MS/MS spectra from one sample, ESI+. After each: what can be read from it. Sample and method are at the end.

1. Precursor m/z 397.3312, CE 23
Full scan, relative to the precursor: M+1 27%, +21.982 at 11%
57.0699;0.082 "C4H9+"|67.0543;0.009 "C5H7+"|71.0855;0.028 "C5H11+"|81.0698;0.076 "C6H9+"|85.1012;0.017 "C6H13+"|95.0856;0.027 "C7H11+"|99.0804;0.029 "C6H11O+"|109.1011;0.019 "C8H13+"|127.1117;0.131 "C8H15O+"|137.1326;0.017 "C10H17+"|155.1430;0.095 "C10H19O+"|225.1851;0.009 "C14H25O2+ (loss of C10H20O2)"|228.9655;0.008|397.3310;1.000 "C24H45O4+ precursor"
-> The ion is C24H45O4+. Likely class: Fatty Acyls. Possibly formed in the source. Confidence 0.99. It comes off at 14.5 min.

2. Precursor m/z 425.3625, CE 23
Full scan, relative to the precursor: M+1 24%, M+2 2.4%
57.0699;0.045 "C4H9+"|71.0855;0.022 "C5H11+"|81.0698;0.081 "C6H9+"|83.0855;0.017 "C6H11+"|85.1012;0.021 "C6H13+"|95.0856;0.036 "C7H11+"|99.0804;0.028 "C6H11O+"|109.1011;0.023 "C8H13+"|127.1117;0.044 "C8H15O+"|137.1324;0.012 "C10H17+"|155.1430;0.118 "C10H19O+"|183.1741;0.043 "C12H23O+"|253.2161;0.013 "C16H29O2+ (loss of C10H20O2)"|425.3622;1.000 "C26H49O4+ precursor"
-> The ion is C26H49O4+. Possibly formed in the source. Confidence 1.00. It comes off at 14.5 min.

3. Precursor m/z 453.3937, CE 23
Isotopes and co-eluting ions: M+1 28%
57.0699;0.040 "C4H9+"|71.0856;0.025 "C5H11+"|81.0699;0.070 "C6H9+"|84.9529;0.017|85.1012;0.029 "C6H13+"|95.0856;0.030 "C7H11+"|99.0804;0.018 "C6H11O+"|109.1011;0.034 "C8H13+"|127.1117;0.052 "C8H15O+"|155.1426;0.060 "C10H19O+"|183.1746;0.044 "C12H23O+"|211.2052;0.024 "C14H27O+"|228.9664;0.024|453.3934;1.000 "C28H53O4+ precursor"
-> The ion is C28H53O4+. Possibly formed in the source. Confidence 0.94. It comes off at 14.5 min.

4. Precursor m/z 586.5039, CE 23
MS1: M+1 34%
89.0599;0.874|104.1147;0.239|133.0860;0.640|228.9721;0.339|287.2594;0.286|377.9633;0.244|397.3315;1.000 "C24H45O4+ (loss of C10H23NO2)"|425.3635;0.541 "C26H49O4+ (loss of C8H19NO2)"|520.2116;0.280|569.4270;0.862
-> Tentative composition C34H68NO6+. It comes off at 14.4 min.

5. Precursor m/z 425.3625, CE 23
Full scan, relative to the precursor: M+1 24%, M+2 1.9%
57.0699;0.048 "C4H9+"|67.0542;0.012 "C5H7+"|71.0855;0.026 "C5H11+"|81.0698;0.076 "C6H9+"|83.0856;0.010 "C6H11+"|85.1013;0.018 "C6H13+"|95.0854;0.034 "C7H11+"|99.0804;0.020 "C6H11O+"|109.1012;0.012 "C8H13+"|127.1117;0.058 "C8H15O+"|155.1429;0.101 "C10H19O+"|183.1743;0.029 "C12H23O+"|228.9640;0.015|425.3620;1.000 "C26H49O4+ precursor"
-> The ion is C26H49O4+. Possibly formed in the source. Confidence 1.00. It comes off at 14.3 min.

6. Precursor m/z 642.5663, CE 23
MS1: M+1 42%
135.0805;0.872 "C9H11O+"|191.1070;1.000 "C12H15O2+"|202.0894;0.593|208.9933;0.394|228.9667;0.409|325.1798;0.554|453.3927;0.883 "C28H53O4+ (loss of C10H23NO2)"|475.2466;0.558|481.4260;0.738 "C30H57O4+ (loss of C8H19NO2)"
-> Tentative composition C38H76NO6+. It comes off at 14.3 min.

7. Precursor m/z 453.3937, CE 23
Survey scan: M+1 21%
57.0699;0.038 "C4H9+"|57.9251;0.013|71.0854;0.026 "C5H11+"|81.0698;0.059 "C6H9+"|85.1012;0.021 "C6H13+"|95.0856;0.028 "C7H11+"|99.0804;0.019 "C6H11O+"|127.1119;0.030 "C8H15O+"|155.1431;0.071 "C10H19O+"|183.1740;0.055 "C12H23O+"|211.2052;0.024 "C14H27O+"|228.9689;0.022|415.1266;0.015|453.3935;1.000 "C28H53O4+ precursor"
-> The ion is C28H53O4+. Possibly formed in the source. Confidence 0.94. It comes off at 14.4 min.

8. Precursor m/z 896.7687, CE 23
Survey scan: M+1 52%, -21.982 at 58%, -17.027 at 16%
202.0779;0.098|263.2372;0.046 "C18H31O+"|597.4900;0.101|599.5032;1.000 "C39H67O4+"|600.5035;0.046|601.5198;0.147 "C39H69O4+"|879.7455;0.066 "C57H99O6+ (loss of NH3)"
-> [M+NH4]+ of TG 54:6, C57H98O6 (rule-based lipid annotation). Sum composition; the individual chains are not resolved. It comes off at 14.4 min.

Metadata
Source: Homo sapiens
MS platform: Thermo Orbitrap Exploris 240
Study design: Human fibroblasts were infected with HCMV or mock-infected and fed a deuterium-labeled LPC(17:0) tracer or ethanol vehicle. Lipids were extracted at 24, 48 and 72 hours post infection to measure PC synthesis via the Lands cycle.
Material: cultured fibroblast cells
Time: 72 hours post infection
Strain: HFF-hTERT fibroblasts
Treatment: mock infection
Sample metadata: sample source: Primary human fibroblast cells (HFF)
Study: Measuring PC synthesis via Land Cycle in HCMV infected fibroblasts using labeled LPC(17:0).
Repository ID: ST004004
